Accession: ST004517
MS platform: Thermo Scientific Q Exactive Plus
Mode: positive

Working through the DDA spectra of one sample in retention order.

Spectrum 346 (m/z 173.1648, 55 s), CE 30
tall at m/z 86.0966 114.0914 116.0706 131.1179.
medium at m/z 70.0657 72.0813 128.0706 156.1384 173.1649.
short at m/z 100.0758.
C9H21N2O+; most likely C9H20N2O as [M+H]+. No structure assigned. Class: Carboximidic acids and derivatives.
Possible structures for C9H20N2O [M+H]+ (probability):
- N-(5-aminopentyl)butanamide, CCCC(=O)NCCCCCN (in silico): 10%
- N-(5-aminopentyl)-2-methylpropanamide, CC(C)C(=O)NCCCCCN: 9%
- other: 81%
Fragment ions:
- 173.1649 C9H21N2O+ (precursor)
- 156.1384 C9H18NO+ (NH3 lost)
- 131.1179 C6H15N2O+ (C3H6 lost)
- 114.0914 C6H12NO+ (C3H9N lost)
- 100.0758 C5H10NO+ (C4H11N lost)
- 86.0966 C5H12N+ (C4H9NO lost)
- 72.0813 C4H10N+
- 70.0657 C4H8N+

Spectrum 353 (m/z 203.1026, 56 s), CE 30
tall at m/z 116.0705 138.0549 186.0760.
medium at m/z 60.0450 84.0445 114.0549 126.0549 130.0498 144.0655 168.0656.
The ion is C8H15N2O4+. Class: Carboxylic acids and derivatives.
Fragment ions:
- 186.0760 C8H12NO4+ (NH3 lost)
- 168.0656 C8H10NO3+ (H2O + NH3 lost)
- 144.0655 C6H10NO3+ (C2H5NO lost)
- 138.0549 C7H8NO2+ (CH7NO2 lost)
- 130.0498 C5H8NO3+ (C3H7NO lost)
- 126.0549 C6H8NO2+ (C2H7NO2 lost)
- 116.0705 C5H10NO2+ (C3H5NO2 lost)
- 114.0549 C5H8NO2+ (C3H7NO2 lost)
- 84.0445 C4H6NO+
- 60.0450 C2H6NO+

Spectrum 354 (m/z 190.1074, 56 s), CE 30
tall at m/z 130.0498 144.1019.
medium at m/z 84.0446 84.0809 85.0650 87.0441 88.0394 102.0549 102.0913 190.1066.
The ion is C8H16NO4+. Class: Carboxylic acids and derivatives.
Fragment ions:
- 190.1066 C8H16NO4+ (precursor)
- 144.1019 C7H14NO2+ (CH2O2 lost)
- 130.0498 C5H8NO3+ (C3H8O lost)
- 102.0913 C5H12NO+ (C3H4O3 lost)
- 102.0549 C4H8NO2+ (C4H8O2 lost)
- 88.0394 C3H6NO2+
- 87.0441 C4H7O2+
- 85.0650 C5H9O+
- 84.0809 C5H10N+
- 84.0446 C4H6NO+

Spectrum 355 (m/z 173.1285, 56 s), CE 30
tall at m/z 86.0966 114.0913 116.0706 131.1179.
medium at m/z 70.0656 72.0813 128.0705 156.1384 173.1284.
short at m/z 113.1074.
The ion is C8H17N2O2+. Class: Carboxylic acids and derivatives.
Fragment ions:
- 173.1284 C8H17N2O2+ (precursor)
- 131.1179 C6H15N2O+ (C2H2O lost)
- 128.0705 C6H10NO2+ (C2H7N lost)
- 116.0706 C5H10NO2+ (C3H7N lost)
- 114.0913 C6H12NO+ (C2H5NO lost)
- 113.1074 C6H13N2+ (C2H4O2 lost)
- 86.0966 C5H12N+ (C3H5NO2 lost)
- 72.0813 C4H10N+
- 70.0656 C4H8N+

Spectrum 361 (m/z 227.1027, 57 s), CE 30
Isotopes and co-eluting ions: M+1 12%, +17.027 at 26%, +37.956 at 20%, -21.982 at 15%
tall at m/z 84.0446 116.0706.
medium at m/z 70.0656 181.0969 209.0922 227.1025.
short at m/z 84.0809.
[M+H]+ of PyroGlu-Pro (C10H14N2O4); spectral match. O=C1CCC(C(=O)N2CCCC2C(=O)O)N1. Belongs to Organic acids and derivatives / Carboxylic acids and derivatives.
Fragment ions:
- 227.1025 C10H15N2O4+ (precursor)
- 209.0922 C10H13N2O3+ (H2O lost)
- 181.0969 C9H13N2O2+ (CH2O2 lost)
- 116.0706 C5H10NO2+
- 84.0809 C5H10N+
- 84.0446 C4H6NO+ (piece *C1CCC(=O)N1)
- 70.0656 C4H8N+ pyrrolinium (proline/pyrrolidine immonium)

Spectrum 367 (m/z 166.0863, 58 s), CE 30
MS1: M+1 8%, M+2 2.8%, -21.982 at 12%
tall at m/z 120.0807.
The ion is C9H12NO2+. Class: Carboxylic acids and derivatives.
Fragment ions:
- 120.0807 C8H10N+ (CH2O2 lost)

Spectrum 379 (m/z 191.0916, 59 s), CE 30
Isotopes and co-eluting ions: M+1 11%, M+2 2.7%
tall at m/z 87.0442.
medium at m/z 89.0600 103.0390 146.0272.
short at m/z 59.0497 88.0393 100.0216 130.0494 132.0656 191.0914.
The ion is C8H15O5+.
Possible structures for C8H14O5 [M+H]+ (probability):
- 2-(1,3-dioxolan-2-ylmethoxymethyl)-1,3-dioxolane, C1COC(COCC2OCCO2)O1: 17%
- 2-[2-[2-(2-hydroxyethoxy)ethenoxy]ethenoxy]ethanol, OCCOC=COC=COCCO: 3%
- other: 80%
Fragment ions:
- 191.0914 C8H15O5+ (precursor)
- 103.0390 C4H7O3+ (C4H8O2 lost)
- 89.0600 C4H9O2+
- 87.0442 C4H7O2+
- 59.0497 C3H7O+

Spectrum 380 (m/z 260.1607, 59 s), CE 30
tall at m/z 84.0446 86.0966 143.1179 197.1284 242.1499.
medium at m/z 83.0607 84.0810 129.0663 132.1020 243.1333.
C11H22N3O4+; most likely C11H21N3O4 as [M+H]+. No structure assigned. Class: Carboxylic acids and derivatives.
Possible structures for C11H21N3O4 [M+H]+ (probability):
- Gln-Ile, CCC(C)C(NC(=O)C(N)CCC(N)=O)C(=O)O: 13%
- Gln-Leu, CC(C)CC(NC(=O)C(N)CCC(N)=O)C(=O)O: 4%
- other: 83%
Fragment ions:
- 243.1333 C11H19N2O4+ (NH3 lost)
- 242.1499 C11H20N3O3+ (H2O lost)
- 197.1284 C10H17N2O2+ (CH5NO2 lost)
- 143.1179 C7H15N2O+
- 132.1020 C6H14NO2+
- 129.0663 C5H9N2O2+
- 86.0966 C5H12N+
- 84.0810 C5H10N+
- 84.0446 C4H6NO+
- 83.0607 C4H7N2+

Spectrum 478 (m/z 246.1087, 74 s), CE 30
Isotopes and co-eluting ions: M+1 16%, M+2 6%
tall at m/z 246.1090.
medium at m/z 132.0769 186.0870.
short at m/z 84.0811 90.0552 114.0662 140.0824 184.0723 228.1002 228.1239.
The ion is C9H16N3O5+.
Fragment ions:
- 246.1090 C9H16N3O5+ (precursor)
- 186.0870 C7H12N3O3+ (C2H4O2 lost)
- 184.0723 C7H10N3O3+ (C2H6O2 lost)
- 140.0824 C6H10N3O+
- 132.0769 C4H10N3O2+
- 114.0662 C4H8N3O+
- 90.0552 C3H8NO2+
- 84.0811 C5H10N+

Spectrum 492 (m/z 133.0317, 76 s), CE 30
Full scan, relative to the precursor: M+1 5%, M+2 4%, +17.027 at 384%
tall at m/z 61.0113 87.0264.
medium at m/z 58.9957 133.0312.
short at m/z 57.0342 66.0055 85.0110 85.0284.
The ion is C5H9O2S+.
Fragment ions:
- 133.0312 C5H9O2S+ (precursor)
- 87.0264 C4H7S+ (CH2O2 lost)
- 85.0284 C4H5O2+ (CH4S lost)
- 85.0110 C4H5S+ (CH4O2 lost)
- 61.0113 C2H5S+ (C3H4O2 lost)
- 58.9957 C2H3S+ (C3H6O2 lost)
- 57.0342 C3H5O+ (C2H4OS lost)

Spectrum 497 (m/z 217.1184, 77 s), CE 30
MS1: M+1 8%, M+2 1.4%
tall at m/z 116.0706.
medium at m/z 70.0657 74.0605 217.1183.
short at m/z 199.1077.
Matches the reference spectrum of H-thr-pro-oh. Formula C9H16N2O4, ion [M+H]+, structure C(N)(C(=O)N1CCCC1C(=O)O)C(C)O. Belongs to Organic acids and derivatives / Carboxylic acids and derivatives.
Fragment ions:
- 217.1183 C9H17N2O4+ (precursor)
- 199.1077 C9H15N2O3+ (H2O lost)
- 116.0706 C5H10NO2+ (piece *N1CCCC1C(=O)O)
- 74.0605 C3H8NO+
- 70.0657 C4H8N+ pyrrolinium (proline/pyrrolidine immonium)

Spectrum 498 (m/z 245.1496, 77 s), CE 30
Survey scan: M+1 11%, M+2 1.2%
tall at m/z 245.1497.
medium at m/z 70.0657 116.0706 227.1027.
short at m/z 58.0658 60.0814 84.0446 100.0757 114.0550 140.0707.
The ion is C11H21N2O4+. Class: Carboxylic acids and derivatives.
Fragment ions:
- 245.1497 C11H21N2O4+ (precursor)
- 140.0707 C7H10NO2+
- 116.0706 C5H10NO2+
- 114.0550 C5H8NO2+
- 100.0757 C5H10NO+
- 84.0446 C4H6NO+
- 70.0657 C4H8N+
- 60.0814 C3H10N+
- 58.0658 C3H8N+

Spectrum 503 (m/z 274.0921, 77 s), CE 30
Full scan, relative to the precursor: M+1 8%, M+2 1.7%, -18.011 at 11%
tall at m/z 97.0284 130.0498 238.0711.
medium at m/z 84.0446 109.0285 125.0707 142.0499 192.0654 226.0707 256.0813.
The ion is C11H16NO7+. Class: Carboxylic acids and derivatives.
Possible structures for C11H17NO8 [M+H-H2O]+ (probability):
- N-Fructosyl pyroglutamate, O=C(O)C1CCC(=O)N1CC1(O)OC(CO)C(O)C1O: 12%
- O=C(O)C1CCC(=O)N1CC1(O)OCC(O)C(O)C1O: 7%
- O=C(CN1C(=O)CCC1C(=O)O)C(O)C(O)C(O)CO: 4%
- other: 77%
Fragment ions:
- 256.0813 C11H14NO6+ (H2O lost)
- 238.0711 C11H12NO5+ (2 H2O lost)
- 226.0707 C10H12NO5+ (CH4O2 lost)
- 192.0654 C10H10NO3+ (CH6O4 lost)
- 142.0499 C6H8NO3+
- 130.0498 C5H8NO3+
- 109.0285 C6H5O2+
- 97.0284 C5H5O2+
- 84.0446 C4H6NO+

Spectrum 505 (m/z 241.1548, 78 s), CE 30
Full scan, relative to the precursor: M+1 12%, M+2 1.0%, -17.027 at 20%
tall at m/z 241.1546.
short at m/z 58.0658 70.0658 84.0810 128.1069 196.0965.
The ion is C12H21N2O3+. Class: Carboxylic acids and derivatives.
Possible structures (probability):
- N,N-dimethyl-prolyl-proline, C[N+]1(C)CCCC1C(=O)N1CCCC1C(=O)O as [M]+: 30%
- CN(C)CCC=CC(=O)N1CCCC1C(=O)O as [M+H]+ (in silico): 3%
- other: 67%
Fragment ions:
- 241.1546 C12H21N2O3+ (precursor)
- 196.0965 C10H14NO3+ (C2H7N lost)
- 128.1069 C7H14NO+
- 84.0810 C5H10N+
- 70.0658 C4H8N+
- 58.0658 C3H8N+

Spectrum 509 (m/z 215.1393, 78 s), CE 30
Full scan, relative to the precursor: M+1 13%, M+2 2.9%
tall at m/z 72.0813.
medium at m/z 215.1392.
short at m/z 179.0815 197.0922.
C10H19N2O3+; most likely C10H18N2O3 as [M+H]+. No structure assigned. Class: Carboxylic acids and derivatives.
Possible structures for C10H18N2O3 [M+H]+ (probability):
- 1-[2-(propylamino)acetyl]pyrrolidine-2-carboxylic acid, CCCNCC(=O)N1CCCC1C(=O)O: 7%
- Valylproline, CC(C)C(N)C(=O)N1CCCC1C(=O)O: 5%
- 1-[2-(propan-2-ylamino)acetyl]pyrrolidine-2-carboxylic acid, CC(C)NCC(=O)N1CCCC1C(=O)O: 4%
- other: 84%
Fragment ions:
- 215.1392 C10H19N2O3+ (precursor)
- 72.0813 C4H10N+

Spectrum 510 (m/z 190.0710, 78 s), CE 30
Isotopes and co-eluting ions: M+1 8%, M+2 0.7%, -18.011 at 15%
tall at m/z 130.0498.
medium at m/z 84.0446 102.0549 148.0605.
Putatively N-acetyl-dl-glutamic acid (C7H11NO5, [M+H]+): CC(=O)NC(CCC(=O)O)C(=O)O. Belongs to Organic acids and derivatives > Carboxylic acids and derivatives.
Fragment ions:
- 148.0605 C5H10NO4+ (C2H2O lost)
- 130.0498 C5H8NO3+ (piece *CC(NC(C)=O)C(=O)O)
- 102.0549 C4H8NO2+ (C3H4O3 lost)
- 84.0446 C4H6NO+

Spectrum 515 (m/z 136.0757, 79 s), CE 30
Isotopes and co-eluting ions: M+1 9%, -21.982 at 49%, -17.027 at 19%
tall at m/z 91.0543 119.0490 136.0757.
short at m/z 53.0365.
The ion is C8H10NO+. May be an in-source fragment.
Fragment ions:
- 136.0757 C8H10NO+ (precursor)
- 119.0490 C8H7O+ (NH3 lost)
- 91.0543 C7H7+ (CH3NO lost)

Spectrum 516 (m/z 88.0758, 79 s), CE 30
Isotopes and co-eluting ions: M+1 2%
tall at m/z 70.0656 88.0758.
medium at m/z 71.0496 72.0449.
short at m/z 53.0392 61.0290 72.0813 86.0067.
C4H10NO+; most likely C4H9NO as [M+H]+. No structure assigned.
Possible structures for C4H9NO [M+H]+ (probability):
- 3-iminobutan-2-ol, CC(=N)C(C)O: 13%
- 4-iminobutan-2-ol, CC(O)CC=N: 8%
- 4-iminobutan-1-ol, N=CCCCO: 5%
- other: 74%
Fragment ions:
- 88.0758 C4H10NO+ (precursor)
- 72.0449 C3H6NO+ (CH4 lost)
- 71.0496 C4H7O+ (NH3 lost)
- 70.0656 C4H8N+ (H2O lost)
- 53.0392 C4H5+ (H2O + NH3 lost)

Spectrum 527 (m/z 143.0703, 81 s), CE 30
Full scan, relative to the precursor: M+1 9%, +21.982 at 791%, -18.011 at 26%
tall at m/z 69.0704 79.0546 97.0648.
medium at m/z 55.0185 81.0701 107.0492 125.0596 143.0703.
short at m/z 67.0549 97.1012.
The ion is C7H11O3+.
Fragment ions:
- 143.0703 C7H11O3+ (precursor)
- 125.0596 C7H9O2+ (H2O lost)
- 107.0492 C7H7O+ (2 H2O lost)
- 97.0648 C6H9O+ (CH2O2 lost)
- 81.0701 C6H9+ (CH2O3 lost)
- 79.0546 C6H7+ (CH2O2 + H2O lost)
- 69.0704 C5H9+ (C2H2O3 lost)
- 67.0549 C5H7+ (C2H4O3 lost)
- 55.0185 C3H3O+ (C4H8O2 lost)

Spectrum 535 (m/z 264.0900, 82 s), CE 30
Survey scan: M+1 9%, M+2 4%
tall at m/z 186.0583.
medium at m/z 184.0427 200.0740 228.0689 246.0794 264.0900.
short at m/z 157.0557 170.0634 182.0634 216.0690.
C10H18NO5S+; most likely C10H17NO5S as [M+H]+. No structure assigned. Class: Azoles.
Fragment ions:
- 264.0900 C10H18NO5S+ (precursor)
- 246.0794 C10H16NO4S+ (H2O lost)
- 228.0689 C10H14NO3S+ (2 H2O lost)
- 216.0690 C9H14NO3S+ (CH4O2 lost)
- 200.0740 C9H14NO2S+ (CH2O2 + H2O lost)
- 186.0583 C8H12NO2S+ (C2H6O3 lost)
- 184.0427 C8H10NO2S+ (C2H8O3 lost)
- 182.0634 C9H12NOS+ (CH6O4 lost)
- 170.0634 C8H12NOS+ (C2H6O4 lost)

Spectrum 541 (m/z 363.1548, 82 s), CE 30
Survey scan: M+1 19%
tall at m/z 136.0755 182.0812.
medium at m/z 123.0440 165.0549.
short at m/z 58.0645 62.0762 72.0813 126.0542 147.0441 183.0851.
The ion is C18H23N2O6+. Class: Carboxylic acids and derivatives.
Fragment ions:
- 182.0812 C9H12NO3+
- 165.0549 C9H9O3+
- 147.0441 C9H7O2+
- 136.0755 C8H10NO+
- 126.0542 C6H8NO2+
- 123.0440 C7H7O2+
- 72.0813 C4H10N+
- 58.0645 C3H8N+

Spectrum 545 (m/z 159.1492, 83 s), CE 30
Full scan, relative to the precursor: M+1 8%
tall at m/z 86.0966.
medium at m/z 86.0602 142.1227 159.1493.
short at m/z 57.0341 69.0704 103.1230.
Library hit: C3:0 Cadaverine; C8H18N2O; [M+H]+; CCC(=O)NCCCCCN. A positional isomer or stereoisomer could give the same spectrum.
Fragment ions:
- 159.1493 C8H19N2O+ (precursor)
- 142.1227 C8H16NO+ (NH3 lost)
- 103.1230 C5H15N2+ (piece *NCCCCCN)
- 86.0966 C5H12N+ (piece *CCCCCN)
- 86.0602 C4H8NO+ (piece *CNC(=O)CC)
- 69.0704 C5H9+ (C3H10N2O lost)
- 57.0341 C3H5O+

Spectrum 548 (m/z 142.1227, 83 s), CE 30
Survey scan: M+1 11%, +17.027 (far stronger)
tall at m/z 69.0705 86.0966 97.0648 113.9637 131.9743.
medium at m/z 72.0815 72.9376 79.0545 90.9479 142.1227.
The ion is C8H16NO+.
Fragment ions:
- 142.1227 C8H16NO+ (precursor)
- 97.0648 C6H9O+ (C2H7N lost)
- 86.0966 C5H12N+ (C3H4O lost)
- 79.0545 C6H7+ (C2H9NO lost)
- 72.0815 C4H10N+ (C4H6O lost)
- 69.0705 C5H9+ (C3H7NO lost)

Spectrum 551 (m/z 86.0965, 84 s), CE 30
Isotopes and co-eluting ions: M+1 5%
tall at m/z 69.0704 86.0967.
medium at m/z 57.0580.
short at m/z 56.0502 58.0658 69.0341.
The ion is C5H12N+. May be an in-source fragment.
Fragment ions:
- 86.0967 C5H12N+ (precursor)
- 69.0704 C5H9+ (NH3 lost)
- 58.0658 C3H8N+ (C2H4 lost)
- 56.0502 C3H6N+ (C2H6 lost)

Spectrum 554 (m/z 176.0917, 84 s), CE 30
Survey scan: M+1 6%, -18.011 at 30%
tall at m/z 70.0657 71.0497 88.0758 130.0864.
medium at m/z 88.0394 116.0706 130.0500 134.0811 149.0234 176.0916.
C7H14NO4+; most likely C7H13NO4 as [M+H]+. No structure assigned.
Possible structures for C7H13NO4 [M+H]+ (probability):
- 5-acetamido-2-hydroxypentanoic acid, CC(=O)NCCCC(O)C(=O)O: 11%
- 2-acetamido-5-hydroxypentanoic acid, CC(=O)NC(CCCO)C(=O)O (in silico): 7%
- other: 82%
Fragment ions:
- 176.0916 C7H14NO4+ (precursor)
- 134.0811 C5H12NO3+ (C2H2O lost)
- 130.0864 C6H12NO2+ (CH2O2 lost)
- 130.0500 C5H8NO3+ (C2H6O lost)
- 116.0706 C5H10NO2+ (C2H4O2 lost)
- 88.0758 C4H10NO+ (C3H4O3 lost)
- 88.0394 C3H6NO2+ (C4H8O2 lost)
- 71.0497 C4H7O+
- 70.0657 C4H8N+

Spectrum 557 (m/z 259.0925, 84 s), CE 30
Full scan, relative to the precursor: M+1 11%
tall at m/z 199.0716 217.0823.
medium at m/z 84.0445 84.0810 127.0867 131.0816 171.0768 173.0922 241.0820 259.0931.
C10H15N2O6+; most likely C10H14N2O6 as [M+H]+. No structure assigned.
Fragment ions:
- 259.0931 C10H15N2O6+ (precursor)
- 241.0820 C10H13N2O5+ (H2O lost)
- 217.0823 C8H13N2O5+ (C2H2O lost)
- 199.0716 C8H11N2O4+ (C2H4O2 lost)
- 173.0922 C7H13N2O3+ (C3H2O3 lost)
- 171.0768 C7H11N2O3+ (C3H4O3 lost)
- 131.0816 C5H11N2O2+
- 127.0867 C6H11N2O+
- 84.0810 C5H10N+
- 84.0445 C4H6NO+

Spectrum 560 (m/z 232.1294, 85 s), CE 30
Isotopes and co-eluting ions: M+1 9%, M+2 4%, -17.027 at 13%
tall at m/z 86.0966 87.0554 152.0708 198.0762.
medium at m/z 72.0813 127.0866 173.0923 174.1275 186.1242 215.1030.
C9H18N3O4+; most likely C9H17N3O4 as [M+H]+. No structure assigned. Class: Carboxylic acids and derivatives.
Possible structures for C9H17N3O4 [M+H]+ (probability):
- Asn-Val, CC(C)C(NC(=O)C(N)CC(N)=O)C(=O)O: 32%
- other: 68%
Fragment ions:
- 215.1030 C9H15N2O4+ (NH3 lost)
- 186.1242 C8H16N3O2+ (CH2O2 lost)
- 173.0923 C7H13N2O3+ (C2H5NO lost)
- 152.0708 C8H10NO2+ (CH8N2O2 lost)
- 127.0866 C6H11N2O+
- 87.0554 C3H7N2O+
- 86.0966 C5H12N+
- 72.0813 C4H10N+

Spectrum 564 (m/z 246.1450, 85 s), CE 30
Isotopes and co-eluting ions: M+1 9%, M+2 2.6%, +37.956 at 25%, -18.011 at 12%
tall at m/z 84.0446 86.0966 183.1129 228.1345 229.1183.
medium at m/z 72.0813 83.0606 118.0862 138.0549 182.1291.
C10H20N3O4+; most likely C10H19N3O4 as [M+H]+. No structure assigned. Class: Carboxylic acids and derivatives.
Possible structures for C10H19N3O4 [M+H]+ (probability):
- Glutaminyl-Valine, CC(C)C(NC(=O)C(N)CCC(N)=O)C(=O)O: 45%
- other: 55%
Fragment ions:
- 229.1183 C10H17N2O4+ (NH3 lost)
- 228.1345 C10H18N3O3+ (H2O lost)
- 183.1129 C9H15N2O2+ (CH5NO2 lost)
- 182.1291 C9H16N3O+ (CH2O2 + H2O lost)
- 138.0549 C7H8NO2+
- 118.0862 C5H12NO2+
- 86.0966 C5H12N+
- 84.0446 C4H6NO+
- 83.0606 C4H7N2+
- 72.0813 C4H10N+

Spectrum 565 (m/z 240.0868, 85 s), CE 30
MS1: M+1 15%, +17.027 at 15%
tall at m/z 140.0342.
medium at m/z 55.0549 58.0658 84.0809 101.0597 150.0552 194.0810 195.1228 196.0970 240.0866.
C11H14NO5+; most likely C11H13NO5 as [M+H]+. No structure assigned. Class: Pyridines and derivatives.
Fragment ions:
- 240.0866 C11H14NO5+ (precursor)
- 196.0970 C10H14NO3+ (CO2 lost)
- 194.0810 C10H12NO3+ (CH2O2 lost)
- 150.0552 C8H8NO2+ (C3H6O3 lost)
- 140.0342 C6H6NO3+
- 101.0597 C5H9O2+
- 84.0809 C5H10N+
- 58.0658 C3H8N+
- 55.0549 C4H7+

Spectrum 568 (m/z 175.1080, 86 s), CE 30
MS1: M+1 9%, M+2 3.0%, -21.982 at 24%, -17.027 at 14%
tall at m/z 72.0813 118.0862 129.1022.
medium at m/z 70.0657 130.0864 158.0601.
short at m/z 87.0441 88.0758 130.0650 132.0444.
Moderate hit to Gly-Val, CC(C)C(NC(=O)CN)C(=O)O; C7H14N2O3 as [M+H]+. The formula is firmer than the structure. The isomer CC(CC(N)=O)NC(C)C(=O)O fits about as well. Class: Organic acids and derivatives / Carboxylic acids and derivatives.
Fragment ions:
- 130.0864 C6H12NO2+ (CH3NO lost)
- 129.1022 C6H13N2O+ (CH2O2 lost)
- 118.0862 C5H12NO2+ (C2H3NO lost)
- 87.0441 C4H7O2+ (C3H8N2O lost)
- 72.0813 C4H10N+
- 70.0657 C4H8N+
